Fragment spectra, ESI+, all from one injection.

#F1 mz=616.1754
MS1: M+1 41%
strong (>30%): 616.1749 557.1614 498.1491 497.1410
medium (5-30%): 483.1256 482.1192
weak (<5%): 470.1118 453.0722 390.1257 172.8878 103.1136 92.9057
Unassigned. tR 6.0 min. Energy setting: 50.

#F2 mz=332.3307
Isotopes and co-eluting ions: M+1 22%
strong (>30%): 332.3309 [C23H42N+ precursor] 91.0541 [C7H7+] 58.0650 [C3H8N+]
medium (5-30%): 240.2683 [C16H34N+ (loss of C7H8)]
[M]+ of C23H42N: Benzyl-dimethyl-tetradecylammonium, CCCCCCCCCCCCCC[N+](C)(C)Cc1ccccc1, or an isomer much like it. Likely class: Benzene and substituted derivatives. Confidence 0.97. tR 6.0 min. Energy setting: 50.
Ranked candidates for C23H42N [M]+: Benzyl-dimethyl-tetradecylammonium, CCCCCCCCCCCCCC[N+](C)(C)Cc1ccccc1: 97%; other: 3%

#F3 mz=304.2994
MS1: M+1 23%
strong (>30%): 304.2994 [C21H38N+ precursor] 91.0541 [C7H7+] 58.0650 [C3H8N+]
medium (5-30%): 212.2372 [C14H30N+ (loss of C7H8)] 118.0864
weak (<5%): 119.0893
The ion is C21H38N+. Likely class: Benzene and substituted derivatives. Confidence 1.00. tR 6.0 min. Energy setting: 50.

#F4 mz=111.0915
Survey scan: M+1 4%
strong (>30%): 111.0915 [C6H11N2+ precursor]
medium (5-30%): 70.0650 [C4H8N+ (loss of C2H3N)]
weak (<5%): 100.0962 43.0541 [C3H7+ (loss of C3H4N2)]
The ion is C6H11N2+. Confidence 0.99. tR 5.9 min. Energy setting: 50.

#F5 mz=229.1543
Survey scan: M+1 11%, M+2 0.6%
strong (>30%): 229.1544 [C11H21N2O3+ precursor] 142.0861 [C7H12NO2+ (loss of C4H9NO)] 70.0651 [C4H8N+]
medium (5-30%): 60.0807 [C3H10N+] 58.0651 [C3H8N+]
weak (<5%): 170.0811 124.0756 [C7H10NO+] 114.0911 114.0547 [C5H8NO2+] 96.0808 [C6H10N+] 59.0730
The ion is C11H21N2O3+. Likely class: Carboxylic acids and derivatives. Confidence 0.99. tR 5.9 min. Energy setting: 50.

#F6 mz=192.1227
strong (>30%): 192.1231 [C8H18NO4+ precursor] 60.0807 [C3H10N+] 45.0335 [C2H5O+]
medium (5-30%): 146.1180 [C7H16NO2+ (loss of CH2O2)]
The ion is C8H18NO4+. Confidence 1.00. tR 5.9 min. Energy setting: 50.

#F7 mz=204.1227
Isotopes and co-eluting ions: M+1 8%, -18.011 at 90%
strong (>30%): 85.0283 [C4H5O2+]
medium (5-30%): 204.1227 [C9H18NO4+ precursor] 145.0499 [C6H9O4+ (loss of C3H9N)] 60.0807 [C3H10N+]
weak (<5%): 144.1021
The ion is C9H18NO4+. Likely class: Carboxylic acids and derivatives. Confidence 1.00. tR 6.0 min. Energy setting: 50.

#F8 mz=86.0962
strong (>30%): 86.0963 [C5H12N+ precursor] 69.0700 [C5H9+ (loss of NH3)] 44.0495 [C2H6N+ (loss of C3H6)]
medium (5-30%): 56.9670 43.0543 [C3H7+ (loss of C2H5N)] 41.0385 [C3H5+ (loss of C2H7N)]
The ion is C5H12N+. May be an in-source fragment. Confidence 1.00. tR 5.9 min. Energy setting: 50.

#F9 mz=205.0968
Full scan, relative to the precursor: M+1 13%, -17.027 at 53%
strong (>30%): 188.0703 [C11H10NO2+ (loss of NH3)] 146.0600 [C9H8NO+ (loss of C2H5NO)] 118.0650 [C8H8N+ (*c1c[nH]c2ccccc12)]
medium (5-30%): 170.0605 [C11H8NO+ (loss of H2O + NH3)] 159.0914 [C10H11N2+ tryptophan immonium] 144.0804 [C10H10N+ (loss of CH3NO2)] 143.0729 142.0653 [C10H8N+ (loss of CH5NO2)] 132.0801 [C9H10N+ (*Cc1c[nH]c2ccccc12)] 130.0654 [C9H8N+ indolylmethyl (quinolinium)] 86.0320 85.0287
weak (<5%): 160.1328 117.0703 [C9H9+ (loss of C2H4N2O2)] 115.0542 [C9H7+ (loss of C2H6N2O2)]
[M+H]+, C11H12N2O2, NC(Cc1c[nH]c2ccccc12)C(=O)O, Tryptophan [level 2]. Compound class: Organoheterocyclic compounds > Indoles and derivatives. tR 5.9 min. Energy setting: 50.

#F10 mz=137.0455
strong (>30%): 137.0458 [C5H5N4O+ precursor]
medium (5-30%): 110.0353 [C4H4N3O+ (loss of HCN)] 94.0404 [C4H4N3+ (loss of HNCO)] 58.0144
C5H5N4O+; most likely C5H4N4O as [M+H]+. No structure assigned. Confidence 0.93. tR 5.9 min. Energy setting: 50.
Ranked candidates for C5H4N4O [M+H]+: Allopurinol, Oc1ncnc2n[nH]cc12: 42%; 3a,6-dihydropyrazolo[4,3-d]pyrimidin-7-one, O=C1NC=NC2C=NN=C12: 6%; Hypoxanthine, Oc1ncnc2nc[nH]c12: 6%; other: 46%

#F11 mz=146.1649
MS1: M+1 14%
strong (>30%): 72.0807 [C4H10N+ (*CCCCN)]
medium (5-30%): 146.1657 [C7H20N3+ precursor] 129.1384 [C7H17N2+ (loss of NH3)] 118.0655 112.1120 84.0809 58.0652 [C3H8N+ (loss of C4H12N2)]
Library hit: spermidine; C7H19N3; [M+H]+; NCCCCNCCCN. Class: Organic nitrogen compounds > Organonitrogen compounds. tR 6.0 min. Energy setting: 50.

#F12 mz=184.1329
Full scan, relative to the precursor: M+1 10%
strong (>30%): 184.1330 [C10H18NO2+ precursor]
weak (<5%): 169.0668 142.0995 142.0862 [C7H12NO2+ (loss of C3H6)] 133.9785 108.1070 96.0809 [C6H10N+ (loss of C4H8O2)] 84.0808 [C5H10N+] 58.0651 [C3H8N+]
The ion is C10H18NO2+. Confidence 0.98. tR 6.0 min. Energy setting: 50.

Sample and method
Sample origin: Homo sapiens (uninfected)
Mass spectrometer: Thermo Orbitrap Exploris 240
Time: 12 h
Health: uninfected
Treatment: vehicle (DMSO)
Material: red blood cells
This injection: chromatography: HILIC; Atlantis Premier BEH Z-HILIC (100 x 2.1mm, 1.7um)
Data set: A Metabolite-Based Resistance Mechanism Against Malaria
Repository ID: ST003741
